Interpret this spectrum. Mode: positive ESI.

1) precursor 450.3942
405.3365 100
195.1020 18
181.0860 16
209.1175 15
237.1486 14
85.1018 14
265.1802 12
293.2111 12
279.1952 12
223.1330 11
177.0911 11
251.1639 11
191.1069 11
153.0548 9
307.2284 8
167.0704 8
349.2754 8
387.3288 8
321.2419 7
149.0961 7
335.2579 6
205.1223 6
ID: Formula C28H51NO3 ([M+H]+), rings plus double bonds: 4. No structure assigned. It comes off at 8.6 min.
Annotated peaks: 405.3365 C26H45O3+ | 349.2754 C22H37O3+ | 307.2284 C19H31O3+ | 293.2111 C18H29O3+ | 265.1802 C16H25O3+ | 251.1639 C15H23O3+ | 237.1486 C14H21O3+ | 223.1330 C13H19O3+ | 209.1175 C12H17O3+ | 205.1223 C13H17O2+ | 195.1020 C11H15O3+ | 191.1069 C12H15O2+ | 181.0860 C10H13O3+ | 177.0911 C11H13O2+ | 167.0704 C9H11O3+ | 153.0548 C8H9O3+ | 149.0961 C10H13O+ | 85.1018 C6H13+

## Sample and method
Source: Mus musculus
Mass spectrometer: Q Exactive
Study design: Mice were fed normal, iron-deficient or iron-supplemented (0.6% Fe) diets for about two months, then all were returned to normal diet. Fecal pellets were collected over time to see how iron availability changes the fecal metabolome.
Material: feces
Method: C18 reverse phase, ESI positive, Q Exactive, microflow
Diet phase: returned to normal diet
Time: day 12
Health: healthy
Treatment: iron-supplemented diet (0.6% Fe)
Extract: methanol-water (4:1)
Data set: 09182020 Mouse diet study microflow
